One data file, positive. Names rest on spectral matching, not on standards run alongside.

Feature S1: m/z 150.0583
strong (>30%): 133.0318 [C5H9O2S+] 104.0529 [C4H10NS+] 61.0110 [C2H5S+] 56.0499 [C3H6N+]
medium (5-30%): 117.9151 102.0550 [C4H8NO2+] 92.0017 87.0263 [C4H7S+] 84.0351 74.0238 [C2H4NO2+]
weak (<5%): 66.0888
Call: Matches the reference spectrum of Methionine. Formula C5H11NO2S, ion [M+H]+, structure CSCCC(N)C(=O)O. Compound class: Carboxylic acids and derivatives. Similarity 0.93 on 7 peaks. Retention 1014 s. Energy setting: 53.

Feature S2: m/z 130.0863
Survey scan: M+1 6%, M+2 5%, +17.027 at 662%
strong (>30%): 84.0809 [C5H10N+]
medium (5-30%): 130.0864 [C6H12NO2+ (precursor)] 88.0393 [C3H6NO2+] 71.0129 [C3H3O2+] 56.0499 [C3H6N+]
weak (<5%): 70.0653 67.0544
Call: Composition C6H12NO2+; not identified further. Class: Carboxylic acids and derivatives. (p = 1.00). Retention 1017 s. Energy setting: 53.

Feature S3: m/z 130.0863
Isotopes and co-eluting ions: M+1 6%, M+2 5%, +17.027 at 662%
strong (>30%): 90.0551 [C3H8NO2+]
medium (5-30%): 85.0842 84.0810 [C5H10N+] 72.0810 [C4H10N+]
weak (<5%): 86.0966 86.0601 60.0450
Call: Composition C6H12NO2+; not identified further. Class: Carboxylic acids and derivatives. (p = 1.00). Retention 1018 s. Energy setting: 53.

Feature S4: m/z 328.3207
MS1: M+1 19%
strong (>30%): 328.3212 [C20H42NO2+ (precursor)] 72.0809 [C4H10N+]
medium (5-30%): 283.2629 [C18H35O2+] 110.0713 92.0016 90.0914 [C4H12NO+] 70.0654 [C4H8N+] 57.0701 [C4H9+] 56.0498 [C3H6N+]
weak (<5%): 95.0854 72.9481 71.0855 [C5H11+] 67.0545 57.9225 53.0024
Call: Ion C20H42NO2+, likely [M+H]+ of C20H41NO2; structure open. Class: Fatty Acyls. (p = 0.97). Retention 1018 s. Energy setting: 53.
Chance of each structure for C20H41NO2 [M+H]+: 2-(dimethylamino)ethyl hexadecanoate, CCCCCCCCCCCCCCCC(=O)OCCN(C)C: 0.16 | 1-(dimethylamino)ethyl hexadecanoate, CCCCCCCCCCCCCCCC(=O)OC(C)N(C)C: 0.09 | other: 0.75

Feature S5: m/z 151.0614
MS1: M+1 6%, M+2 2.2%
strong (>30%): 151.0616 [C6H7N4O+ (precursor)]
medium (5-30%): 133.0510 [C6H5N4+] 110.0352 [C4H4N3O+] 55.0295 [C2H3N2+]
weak (<5%): 128.0459 126.0659 124.0506 [C5H6N3O+] 115.1351 108.0557 [C5H6N3+] 106.0402 [C5H4N3+] 103.9191 94.0400 [C4H4N3+] 89.0599 87.0042 82.0401 [C3H4N3+] 81.0449 [C4H5N2+] 79.0291 [C4H3N2+] 69.0448 [C3H5N2+] 67.0293 [C3H3N2+]
Call: Composition C6H7N4O+; not identified further. Class: Imidazopyrimidines. (p = 1.00). Retention 1021 s. Energy setting: 53.

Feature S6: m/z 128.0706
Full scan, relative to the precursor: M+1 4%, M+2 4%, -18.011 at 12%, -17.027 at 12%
strong (>30%): 128.0707 [C6H10NO2+ (precursor)] 82.0652 [C5H8N+] 55.0546 [C4H7+]
medium (5-30%): 54.0341 [C3H4N+]
weak (<5%): 100.0764 [C5H10NO+] 92.0034 87.0439 86.0602 [C4H8NO+] 70.0654 [C4H8N+] 57.0451
Call: Composition C6H10NO2+; not identified further. (p = 1.00). Retention 1021 s. Energy setting: 53.

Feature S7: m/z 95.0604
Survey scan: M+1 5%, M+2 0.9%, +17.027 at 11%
strong (>30%): 54.0343 [C3H4N+]
weak (<5%): 95.0606 [C5H7N2+ (precursor)] 53.9977
Call: Composition C5H7N2+; not identified further. (p = 1.00). Retention 1024 s. Energy setting: 53.

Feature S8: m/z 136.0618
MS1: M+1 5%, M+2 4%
strong (>30%): 136.0620 [C5H6N5+ (precursor)]
medium (5-30%): 119.0354 [C5H3N4+] 92.0244 [C4H2N3+]
weak (<5%): 94.0401 [C4H4N3+] 91.0544 67.0294 [C3H3N2+] 63.9348 57.0863
Call: Composition C5H6N5+; not identified further. Class: Imidazopyrimidines. (p = 1.00). Retention 1024 s. Energy setting: 53.

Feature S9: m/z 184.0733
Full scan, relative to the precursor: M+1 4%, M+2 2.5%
strong (>30%): 184.0735 [C5H15NO4P+ (precursor)] 125.0000 [C2H6O4P+] 98.9843 [H4O4P+] 86.0965 [C5H12N+]
medium (5-30%): 71.0731 60.0811 [C3H10N+] 58.0653 [C3H8N+] 56.0498 [C3H6N+]
weak (<5%): 142.9484 104.1071 [C5H14NO+] 81.0945 72.9889 70.0141
Call: Composition C5H15NO4P+; not identified further. (p = 1.00). Retention 1024 s. Energy setting: 53.

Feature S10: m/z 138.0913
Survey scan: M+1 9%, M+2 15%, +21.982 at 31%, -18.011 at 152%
strong (>30%): 121.0649 [C8H9O+]
medium (5-30%): 138.0914 [C8H12NO+ (precursor)] 103.0545 [C8H7+] 95.0491 [C6H7O+] 92.0021 91.0545 [C7H7+] 75.9208 70.9803
Call: Composition C8H12NO+; not identified further. Class: Benzene and substituted derivatives. (p = 1.00). Retention 1024 s. Energy setting: 53.

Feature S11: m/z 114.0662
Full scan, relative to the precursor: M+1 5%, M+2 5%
strong (>30%): 114.0663 [C4H8N3O+ (precursor)]
medium (5-30%): 86.0713 [C3H8N3+]
weak (<5%): 104.0818 72.0446 [C3H6NO+]
Call: Composition C4H8N3O+; not identified further. Possibly formed in the source. (p = 1.00). Retention 1027 s. Energy setting: 53.

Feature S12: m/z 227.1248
strong (>30%): 156.0769 [C6H10N3O2+] 114.0663 [C4H8N3O+] 110.0714 [C5H8N3+]
medium (5-30%): 209.1033 95.0604 [C5H7N2+] 93.0448 [C5H5N2+] 83.0604 [C4H7N2+] 82.0526
weak (<5%): 192.0770 181.1086 136.0867 92.0003 86.0712 81.0448 68.0496 56.0497 [C3H6N+]
Call: Composition C8H15N6O2+; not identified further. (p = 0.99). Retention 1027 s. Energy setting: 53.

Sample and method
Mass spectrometer: Thermo Q Exactive Orbitrap
Study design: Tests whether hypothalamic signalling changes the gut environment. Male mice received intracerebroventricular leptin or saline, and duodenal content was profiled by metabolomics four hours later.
Sample metadata: run type: pooled QC; treatment group: Quality Control; sample source: Quality Control; material: Duodenum; chromatography: HILIC; Merck SeQuant ZIC-HILIC (150 x 2.1 mm, 5 µm)
Project: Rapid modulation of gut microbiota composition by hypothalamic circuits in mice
